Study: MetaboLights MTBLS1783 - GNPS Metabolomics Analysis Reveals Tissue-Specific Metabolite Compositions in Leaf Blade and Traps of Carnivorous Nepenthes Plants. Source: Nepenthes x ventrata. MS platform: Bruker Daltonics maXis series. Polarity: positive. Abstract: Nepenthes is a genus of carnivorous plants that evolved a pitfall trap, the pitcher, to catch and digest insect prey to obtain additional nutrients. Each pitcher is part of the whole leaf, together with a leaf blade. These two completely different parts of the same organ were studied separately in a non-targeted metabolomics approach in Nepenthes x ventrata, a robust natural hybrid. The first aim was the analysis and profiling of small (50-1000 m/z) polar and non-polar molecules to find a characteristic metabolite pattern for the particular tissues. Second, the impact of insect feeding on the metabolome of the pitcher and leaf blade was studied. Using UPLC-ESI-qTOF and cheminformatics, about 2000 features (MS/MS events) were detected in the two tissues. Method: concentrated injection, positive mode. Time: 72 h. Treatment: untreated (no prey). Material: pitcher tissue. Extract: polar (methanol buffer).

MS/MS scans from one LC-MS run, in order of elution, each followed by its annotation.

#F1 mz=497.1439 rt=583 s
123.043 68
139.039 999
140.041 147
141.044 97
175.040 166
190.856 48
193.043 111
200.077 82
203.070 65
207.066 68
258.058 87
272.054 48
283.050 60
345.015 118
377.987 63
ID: No annotation.

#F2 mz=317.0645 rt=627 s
136.020 81
137.024 150 C7H5O3+
151.006 64
158.034 58
193.008 97
200.052 82
217.071 110
218.047 58
230.058 119 C13H10O4+•
231.058 58
245.084 59
257.009 81
274.047 135 C14H10O6+•
285.044 81
301.033 455 C15H9O7+ (CH4 lost)
302.043 345 C15H10O7+•
303.044 152
317.066 999 C16H13O7+ (precursor)
ID: The ion is C16H13O7+. Estimated probability 0.99.

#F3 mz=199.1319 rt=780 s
55.055 378
57.070 268 C4H9+
69.072 123
81.076 119
83.047 127
95.049 159 C6H7O+
100.942 142
107.085 272 C8H11+ (C3H8O3 lost)
109.942 121
111.043 999 C6H7O2+ (C5H12O lost)
112.048 113
114.970 115
125.059 598 C7H9O2+ (C4H10O lost)
135.082 138
135.945 109
145.100 140 C11H13+ (3 H2O lost)
146.962 286
153.955 142
ID: The ion is C11H19O3+. Estimated probability 0.96.

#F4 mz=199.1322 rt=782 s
54.972 103
55.054 337 C4H7+
57.070 432 C4H9+
72.937 128
84.064 99
97.065 110 C6H9O+
107.084 383 C8H11+ (C3H8O3 lost)
111.043 999 C6H7O2+ (C5H12O lost)
112.046 168
121.063 157
125.060 737 C7H9O2+ (C4H10O lost)
127.074 114 C7H11O2+ (C4H8O lost)
128.951 90
135.117 341 C10H15+ (CH2O2 + H2O lost)
146.961 241
153.125 122
153.956 212
176.976 88
ID: Likely formula C11H18O3 ([M+H]+, ion C11H19O3+). Estimated probability 0.95.

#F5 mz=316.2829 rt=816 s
56.049 111 C3H6N+
57.034 99 C3H5O+
60.044 999 C2H6NO+
71.051 106
74.056 102
75.066 87
91.054 116 C7H7+
95.074 76
95.085 208 C7H11+
96.080 90 C6H10N+
112.074 80
157.087 92
161.126 94
212.869 87
245.224 85
251.254 99
298.277 94
316.287 135 C18H38NO3+ (precursor)
ID: The ion is C18H38NO3+. Estimated probability 0.96.

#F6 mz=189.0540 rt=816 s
55.935 95
65.039 146
89.038 219
90.044 107
91.053 64
105.069 161
114.044 69
115.054 395 C9H7+ (C2H2O3 lost)
121.028 999 C7H5O2+ (C4H4O lost)
122.033 99
133.065 75 C9H9O+ (C2O2 lost)
134.067 73
137.987 73
143.051 51
147.046 94
161.059 720 C10H9O2+ (CO lost)
162.062 185
189.054 434 C11H9O3+ (precursor)
ID: Tentative: Plumbagin (C11H8O3, [M+H]+), CC1=CC(=O)c2c(O)cccc2C1=O, or a close isomer.

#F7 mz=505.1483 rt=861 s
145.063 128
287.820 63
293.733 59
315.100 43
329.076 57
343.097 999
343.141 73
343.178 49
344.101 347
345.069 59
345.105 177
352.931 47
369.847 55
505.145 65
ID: Unassigned.

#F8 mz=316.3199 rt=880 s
57.070 335 C4H9+
86.063 90
88.075 476 C4H10NO+
106.087 194 C4H12NO2+
116.068 104
167.035 106
210.948 66
212.103 120
267.866 64
273.070 80
298.308 85 C19H40NO+ (H2O lost)
316.321 999 C19H42NO2+ (precursor)
ID: Likely formula C19H41NO2 ([M+H]+, ion C19H42NO2+). Estimated probability 0.91.
Ranked candidates: 2-[2-hydroxyethyl(pentadecyl)amino]ethanol, CCCCCCCCCCCCCCCN(CCO)CCO as [M+H]+ 42%; FA 19:0, CCCCCCCCCCCCCCCCCCC(=O)O as [M+NH4]+ 17%; Methyl stearate, CCCCCCCCCCCCCCCCCC(=O)OC as [M+NH4]+ 7%; other 34%

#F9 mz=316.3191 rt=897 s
55.057 97
57.070 66 C4H9+
70.064 109 C4H8N+
71.086 118 C5H11+
88.076 218 C4H10NO+
106.087 45 C4H12NO2+
146.081 57
151.147 57 C11H19+
185.096 57
193.101 48
253.190 51
298.063 43
316.321 999 C19H42NO2+ (precursor)
ID: Likely formula C19H41NO2 ([M+H]+, ion C19H42NO2+). Estimated probability 0.90.
Ranked candidates: 2-[2-hydroxyethyl(pentadecyl)amino]ethanol, CCCCCCCCCCCCCCCN(CCO)CCO as [M+H]+ 34%; FA 19:0, CCCCCCCCCCCCCCCCCCC(=O)O as [M+NH4]+ 13%; Methyl stearate, CCCCCCCCCCCCCCCCCC(=O)OC as [M+NH4]+ 11%; other 42%

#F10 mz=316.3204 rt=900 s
44.981 24
55.054 30 C4H7+
57.070 128 C4H9+
70.064 76
71.087 44
88.076 59
106.087 68
107.088 26
110.068 20
298.310 37 C19H40NO+ (H2O lost)
316.320 999 C19H42NO2+ (precursor)
ID: The ion is C19H42NO2+. Estimated probability 1.00.

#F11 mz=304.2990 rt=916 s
58.065 77 C3H8N+
60.045 45
67.933 40
91.054 999 C7H7+
133.063 37
168.015 25
212.236 206 C14H30N+ (C7H8 lost)
213.245 43
238.012 24
304.298 412 C21H38N+ (precursor)
ID: [M]+ of C21H38N: Benzododecinium, CCCCCCCCCCCC[N+](C)(C)Cc1ccccc1, or an isomer much like it. Estimated probability 0.95.
Ranked candidates for C21H38N [M]+: Benzododecinium, CCCCCCCCCCCC[N+](C)(C)Cc1ccccc1 95%; other 5%

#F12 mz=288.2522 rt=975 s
57.033 49
57.069 77
64.988 69
70.066 198
81.068 53
85.103 66
88.050 32
88.075 277 C4H10NO+
89.079 63
106.086 999 C4H12NO2+
106.978 24
107.087 52
135.039 45
157.960 36
163.039 30
227.199 180
ID: Lauryl diethanolamide, C16H33NO3, [M+H]+, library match (level 2). SMILES CCCCCCCCCCCC(=O)N(CCO)CCO The spectrum does not place double bonds or branches.
